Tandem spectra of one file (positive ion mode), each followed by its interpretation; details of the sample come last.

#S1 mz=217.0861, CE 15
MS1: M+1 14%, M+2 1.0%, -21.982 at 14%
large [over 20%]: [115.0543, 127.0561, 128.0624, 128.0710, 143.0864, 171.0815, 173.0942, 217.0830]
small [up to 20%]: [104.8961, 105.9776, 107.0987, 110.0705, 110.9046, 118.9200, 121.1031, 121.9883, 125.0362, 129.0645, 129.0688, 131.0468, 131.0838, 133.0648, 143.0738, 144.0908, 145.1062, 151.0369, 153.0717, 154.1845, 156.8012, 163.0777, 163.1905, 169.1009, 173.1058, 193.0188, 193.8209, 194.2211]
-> The ion is C13H13O3+. Estimated probability 0.98. RT = 290 s.
Peak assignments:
- 115.0543: C9H7+ loss of C4H6O3
- 129.0688: C10H9+ loss of C3H4O3
- 133.0648: C9H9O+ loss of C4H4O2
- 143.0864: C11H11+ loss of C2H2O3
- 171.0815: C12H11O+ loss of CH2O2

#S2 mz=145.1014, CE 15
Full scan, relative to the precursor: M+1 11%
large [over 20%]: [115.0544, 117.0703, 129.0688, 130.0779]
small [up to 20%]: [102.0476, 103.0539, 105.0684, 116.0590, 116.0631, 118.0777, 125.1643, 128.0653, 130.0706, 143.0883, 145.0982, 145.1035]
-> The ion is C11H13+. Estimated probability 0.98. RT = 272 s.
Peak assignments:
- 103.0539: C8H7+ loss of C3H6
- 115.0544: C9H7+ loss of C2H6
- 117.0703: C9H9+ loss of C2H4
- 129.0688: C10H9+ loss of CH4

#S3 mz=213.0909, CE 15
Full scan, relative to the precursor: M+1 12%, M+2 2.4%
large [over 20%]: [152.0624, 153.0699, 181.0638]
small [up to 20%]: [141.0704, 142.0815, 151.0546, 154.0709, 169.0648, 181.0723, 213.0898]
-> The ion is C14H13O2+. Likely class: Phenols. Estimated probability 1.00. RT = 342 s.
Peak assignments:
- 141.0704: C11H9+ loss of C3H4O2
- 151.0546: C12H7+ loss of C2H6O2
- 153.0699: C12H9+ loss of C2H4O2
- 169.0648: C12H9O+ loss of C2H4O
- 181.0638: C13H9O+ loss of CH4O
- 213.0898: C14H13O2+ precursor

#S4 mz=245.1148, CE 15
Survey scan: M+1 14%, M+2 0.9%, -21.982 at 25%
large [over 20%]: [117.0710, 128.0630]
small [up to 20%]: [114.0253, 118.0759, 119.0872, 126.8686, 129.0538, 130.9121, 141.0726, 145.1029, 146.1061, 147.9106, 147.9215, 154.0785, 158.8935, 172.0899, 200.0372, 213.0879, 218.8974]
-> The ion is C13H18NaO3+. Another ion of the same compound would help confirm this. Estimated probability 0.98. RT = 307 s.
Peak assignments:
- 117.0710: C9H9+ loss of C4H9NaO3
- 213.0879: C12H14NaO2+ loss of CH4O

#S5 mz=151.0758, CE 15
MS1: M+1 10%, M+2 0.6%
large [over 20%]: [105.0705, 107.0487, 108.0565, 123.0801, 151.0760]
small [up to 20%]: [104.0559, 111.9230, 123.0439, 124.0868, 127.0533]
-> The ion is C9H11O2+. Estimated probability 1.00. RT = 326 s.
Peak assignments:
- 105.0705: C8H9+ loss of CH2O2
- 107.0487: C7H7O+ loss of C2H4O
- 123.0439: C7H7O2+ loss of C2H4
- 123.0801: C8H11O+ loss of CO
- 151.0760: C9H11O2+ precursor

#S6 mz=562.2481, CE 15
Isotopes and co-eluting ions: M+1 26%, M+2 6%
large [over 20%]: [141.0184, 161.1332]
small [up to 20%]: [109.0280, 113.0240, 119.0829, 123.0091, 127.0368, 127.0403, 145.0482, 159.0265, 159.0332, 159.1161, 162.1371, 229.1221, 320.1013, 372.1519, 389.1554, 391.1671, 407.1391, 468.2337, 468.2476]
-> C25H40NO13+; most likely C25H36O13 as [M+NH4]+. No structure assigned. Estimated probability 0.94. RT = 397 s.
Peak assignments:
- 109.0280: C6H5O2+
- 113.0240: C5H5O3+
- 127.0403: C6H7O3+
- 141.0184: C6H5O4+
- 159.1161: C12H15+
- 161.1332: C12H17+
- 229.1221: C15H17O2+
- 372.1519: C13H26NO11+ loss of C12H14O2

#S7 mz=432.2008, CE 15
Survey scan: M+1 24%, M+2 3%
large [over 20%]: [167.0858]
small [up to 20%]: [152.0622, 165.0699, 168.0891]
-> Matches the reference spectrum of Diphenhydramine N-glucuronide. Formula C23H30NO7, ion [M]+, structure OC1C(O)C(O)C(C(=O)O)OC1[N+](C)(C)CCOC(c1ccccc1)c1ccccc1. Compound class: Organooxygen compounds. RT = 354 s.
Peak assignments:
- 165.0699: C13H9+
- 167.0858: C13H11+

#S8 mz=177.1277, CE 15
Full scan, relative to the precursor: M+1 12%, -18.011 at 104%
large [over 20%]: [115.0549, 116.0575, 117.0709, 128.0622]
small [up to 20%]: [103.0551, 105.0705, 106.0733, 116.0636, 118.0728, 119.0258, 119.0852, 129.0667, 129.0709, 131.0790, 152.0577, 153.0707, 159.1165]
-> The ion is C12H17O+. Estimated probability 1.00. RT = 305 s.
Peak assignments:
- 103.0551: C8H7+ loss of C4H10O
- 105.0705: C8H9+ loss of C4H8O
- 115.0549: C9H7+ loss of C3H10O
- 117.0709: C9H9+ loss of C3H8O
- 119.0852: C9H11+ loss of C3H6O
- 129.0709: C10H9+ loss of C2H8O
- 159.1165: C12H15+ loss of H2O

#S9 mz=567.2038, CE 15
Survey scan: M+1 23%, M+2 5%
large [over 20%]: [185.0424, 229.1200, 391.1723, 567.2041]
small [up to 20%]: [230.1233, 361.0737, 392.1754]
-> C25H36NaO13+; most likely C25H36O13 as [M+Na]+. No structure assigned. Estimated probability 0.99. RT = 396 s.
Peak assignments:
- 185.0424: C6H10NaO5+
- 229.1200: C13H18NaO2+
- 391.1723: C19H28NaO7+ loss of C6H8O6
- 567.2041: C25H36NaO13+ precursor

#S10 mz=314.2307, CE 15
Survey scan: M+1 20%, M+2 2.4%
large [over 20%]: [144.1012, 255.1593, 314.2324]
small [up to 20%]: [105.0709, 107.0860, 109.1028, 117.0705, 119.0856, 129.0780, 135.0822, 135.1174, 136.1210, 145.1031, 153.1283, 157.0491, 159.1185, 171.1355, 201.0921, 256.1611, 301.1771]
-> The ion is C17H32NO4+. Likely class: Fatty Acyls. Estimated probability 1.00. RT = 403 s.
Peak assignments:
- 105.0709: C8H9+
- 107.0860: C8H11+
- 117.0705: C9H9+ loss of C8H23NO4
- 119.0856: C9H11+ loss of C8H21NO4
- 135.1174: C10H15+ loss of C7H17NO4
- 144.1012: C7H14NO2+ loss of C10H18O2
- 153.1283: C10H17O+ loss of C7H15NO3
- 157.0491: C7H9O4+ loss of C10H23N
- 255.1593: C14H23O4+ loss of C3H9N
- 314.2324: C17H32NO4+ precursor

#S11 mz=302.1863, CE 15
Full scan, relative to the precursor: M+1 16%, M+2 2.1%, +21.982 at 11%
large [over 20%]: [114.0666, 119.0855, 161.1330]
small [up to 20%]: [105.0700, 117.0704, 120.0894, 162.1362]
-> C17H24N3O2+; most likely C17H23N3O2 as [M+H]+. No structure assigned. Likely class: Prenol lipids. Estimated probability 0.99. RT = 481 s.
Ranked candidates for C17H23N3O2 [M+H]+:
- CC(C)Cc1ccc(C(C)C(=O)NC2=NC(=O)CN2C)cc1 0.28
- CC(C)Cc1ccc(C(C)C(=O)N(C)Cc2ncon2)cc1 0.05
- none of these 0.67
Peak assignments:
- 105.0700: C8H9+ loss of C9H15N3O2
- 114.0666: C4H8N3O+ loss of C13H16O
- 117.0704: C9H9+ loss of C8H15N3O2
- 119.0855: C9H11+ loss of C8H13N3O2
- 161.1330: C12H17+ loss of C5H7N3O2

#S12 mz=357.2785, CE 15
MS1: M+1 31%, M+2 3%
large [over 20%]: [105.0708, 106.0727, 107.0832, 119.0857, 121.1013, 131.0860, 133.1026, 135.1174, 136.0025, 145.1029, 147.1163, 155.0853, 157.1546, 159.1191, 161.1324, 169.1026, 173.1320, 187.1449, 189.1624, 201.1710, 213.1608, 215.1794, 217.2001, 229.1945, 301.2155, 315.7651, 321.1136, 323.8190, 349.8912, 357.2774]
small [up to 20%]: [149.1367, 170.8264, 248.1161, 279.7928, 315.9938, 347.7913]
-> The ion is C24H37O2+. Estimated probability 0.98. RT = 485 s.
Peak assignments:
- 105.0708: C8H9+
- 119.0857: C9H11+
- 121.1013: C9H13+
- 131.0860: C10H11+
- 133.1026: C10H13+
- 135.1174: C10H15+
- 147.1163: C11H15+
- 155.0853: C12H11+
- 161.1324: C12H17+ loss of C12H20O2
- 169.1026: C13H13+ loss of C11H24O2
- 173.1320: C13H17+ loss of C11H20O2
- 189.1624: C14H21+ loss of C10H16O2
- 215.1794: C16H23+ loss of C8H14O2
- 229.1945: C17H25+ loss of C7H12O2
- 301.2155: C20H29O2+ loss of C4H8
- 357.2774: C24H37O2+ precursor

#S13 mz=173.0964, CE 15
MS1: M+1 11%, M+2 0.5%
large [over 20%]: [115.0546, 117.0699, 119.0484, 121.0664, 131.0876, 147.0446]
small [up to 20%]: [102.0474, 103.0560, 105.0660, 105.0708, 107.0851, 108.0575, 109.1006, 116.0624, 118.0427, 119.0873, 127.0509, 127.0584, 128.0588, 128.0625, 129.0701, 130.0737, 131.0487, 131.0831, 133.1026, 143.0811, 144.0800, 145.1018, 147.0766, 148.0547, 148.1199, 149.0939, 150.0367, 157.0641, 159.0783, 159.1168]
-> The ion is C12H13O+. Estimated probability 0.95. RT = 393 s.
Peak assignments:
- 105.0708: C8H9+ loss of C4H4O
- 107.0851: C8H11+ loss of C4H2O
- 115.0546: C9H7+ loss of C3H6O
- 117.0699: C9H9+ loss of C3H4O
- 119.0484: C8H7O+ loss of C4H6
- 129.0701: C10H9+ loss of C2H4O
- 131.0487: C9H7O+ loss of C3H6
- 145.1018: C11H13+ loss of CO
- 157.0641: C11H9O+ loss of CH4

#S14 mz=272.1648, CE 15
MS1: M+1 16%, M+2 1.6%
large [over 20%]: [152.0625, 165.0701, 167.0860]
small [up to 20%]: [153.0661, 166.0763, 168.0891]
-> Neutral formula C17H21NO2 ([M+H]+); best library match Diphenhydramine-N-oxide, SMILES C[N+](C)([O-])CCOC(c1ccccc1)c1ccccc1. RT = 388 s.
Peak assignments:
- 167.0860: C13H11+ loss of C4H11NO2

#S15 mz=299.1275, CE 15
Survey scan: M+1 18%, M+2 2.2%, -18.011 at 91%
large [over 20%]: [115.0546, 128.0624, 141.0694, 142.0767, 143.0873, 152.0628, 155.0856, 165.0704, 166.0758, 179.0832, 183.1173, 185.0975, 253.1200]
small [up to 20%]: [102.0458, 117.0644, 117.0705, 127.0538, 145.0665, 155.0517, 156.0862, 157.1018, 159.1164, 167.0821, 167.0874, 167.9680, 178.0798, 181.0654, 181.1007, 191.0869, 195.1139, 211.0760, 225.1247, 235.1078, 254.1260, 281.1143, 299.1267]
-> The ion is C18H19O4+. Estimated probability 0.96. RT = 335 s.
Peak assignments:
- 115.0546: C9H7+ loss of C9H12O4
- 117.0705: C9H9+ loss of C9H10O4
- 127.0538: C10H7+ loss of C8H12O4
- 141.0694: C11H9+ loss of C7H10O4
- 155.0856: C12H11+ loss of C6H8O4
- 157.1018: C12H13+ loss of C6H6O4
- 159.1164: C12H15+ loss of C6H4O4
- 165.0704: C13H9+ loss of C5H10O4
- 181.0654: C13H9O+ loss of C5H10O3
- 181.1007: C14H13+ loss of C4H6O4
- 183.1173: C14H15+ loss of C4H4O4
- 185.0975: C13H13O+ loss of C5H6O3
- 191.0869: C15H11+ loss of C3H8O4
- 211.0760: C14H11O2+ loss of C4H8O2
- 299.1267: C18H19O4+ precursor

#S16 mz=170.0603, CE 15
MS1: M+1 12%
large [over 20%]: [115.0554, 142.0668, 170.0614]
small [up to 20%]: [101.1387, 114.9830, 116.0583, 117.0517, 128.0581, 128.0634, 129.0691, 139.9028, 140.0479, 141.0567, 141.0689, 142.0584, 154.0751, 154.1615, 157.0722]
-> C11H8NO+; most likely C11H7NO as [M+H]+. No structure assigned. Estimated probability 0.95. RT = 329 s.
Ranked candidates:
- Indoleacrylic acid, O=C(O)C=Cc1c[nH]c2ccccc12 as [M+H-H2O]+ 0.07
- isochromeno[3,4-c]pyrrole, c1ccc2c3cncc-3occ2c1 as [M+H]+ 0.04
- 3-amino-2-naphthoic acid, Nc1cc2ccccc2cc1C(=O)O as [M+H-H2O]+ 0.03
- none of these 0.86
Peak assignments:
- 115.0554: C9H7+ loss of C2HNO
- 170.0614: C11H8NO+ precursor

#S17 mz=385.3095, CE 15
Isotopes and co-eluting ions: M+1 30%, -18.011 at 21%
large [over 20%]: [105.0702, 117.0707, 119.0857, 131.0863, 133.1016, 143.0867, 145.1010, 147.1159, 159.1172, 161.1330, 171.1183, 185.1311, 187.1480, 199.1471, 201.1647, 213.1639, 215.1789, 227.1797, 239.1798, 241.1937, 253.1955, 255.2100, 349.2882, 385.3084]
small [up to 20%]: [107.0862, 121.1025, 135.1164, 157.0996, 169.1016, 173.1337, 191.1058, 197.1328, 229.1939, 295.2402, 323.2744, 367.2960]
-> Precursor ion composition C26H41O2+; no structure assigned. RT = 408 s.
Peak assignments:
- 105.0702: C8H9+
- 107.0862: C8H11+
- 117.0707: C9H9+
- 119.0857: C9H11+
- 121.1025: C9H13+
- 131.0863: C10H11+
- 133.1016: C10H13+
- 135.1164: C10H15+
- 143.0867: C11H11+
- 145.1010: C11H13+
- 147.1159: C11H15+
- 159.1172: C12H15+
- 161.1330: C12H17+
- 169.1016: C13H13+
- 171.1183: C13H15+
- 173.1337: C13H17+
- 185.1311: C14H17+
- 187.1480: C14H19+ loss of C12H22O2
- 191.1058: C12H15O2+ loss of C14H26
- 197.1328: C15H17+ loss of C11H24O2
- 199.1471: C15H19+ loss of C11H22O2
- 201.1647: C15H21+ loss of C11H20O2
- 213.1639: C16H21+ loss of C10H20O2
- 215.1789: C16H23+ loss of C10H18O2
- 227.1797: C17H23+ loss of C9H18O2
- 229.1939: C17H25+ loss of C9H16O2
- 239.1798: C18H23+ loss of C8H18O2
- 241.1937: C18H25+ loss of C8H16O2
- 253.1955: C19H25+ loss of C7H16O2
- 255.2100: C19H27+ loss of C7H14O2
- 295.2402: C22H31+ loss of C4H10O2
- 323.2744: C24H35+ loss of C2H6O2
- 349.2882: C26H37+ loss of 2 H2O
- 385.3084: C26H41O2+ precursor

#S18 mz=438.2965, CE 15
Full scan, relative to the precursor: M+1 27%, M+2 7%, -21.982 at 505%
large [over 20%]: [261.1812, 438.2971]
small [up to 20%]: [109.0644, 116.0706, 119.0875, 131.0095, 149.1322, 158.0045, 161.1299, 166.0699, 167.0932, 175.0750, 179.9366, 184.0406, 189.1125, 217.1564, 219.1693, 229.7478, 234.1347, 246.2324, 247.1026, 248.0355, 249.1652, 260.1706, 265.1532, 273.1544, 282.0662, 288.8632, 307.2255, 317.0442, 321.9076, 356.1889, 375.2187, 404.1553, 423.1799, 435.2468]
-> The ion is C26H41NNaO3+. Another ion of the same compound would help confirm this. Estimated probability 0.98. RT = 443 s.
Peak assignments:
- 109.0644: C7H9O+
- 116.0706: C5H10NO2+
- 131.0095: C6H4NaO2+
- 149.1322: C11H17+
- 175.0750: C11H11O2+
- 217.1564: C13H22NaO+
- 261.1812: C15H26NaO2+ loss of C11H15NO
- 438.2971: C26H41NNaO3+ precursor

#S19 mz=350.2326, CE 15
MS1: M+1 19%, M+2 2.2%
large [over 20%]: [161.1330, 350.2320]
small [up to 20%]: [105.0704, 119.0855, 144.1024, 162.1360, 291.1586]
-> The ion is C20H32NO4+. Estimated probability 0.99. RT = 413 s.
Peak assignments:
- 105.0704: C8H9+
- 119.0855: C9H11+
- 144.1024: C7H14NO2+
- 161.1330: C12H17+ loss of C8H15NO4
- 291.1586: C17H23O4+ loss of C3H9N
- 350.2320: C20H32NO4+ precursor

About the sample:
Instrument: Waters SYNAPT G2-S
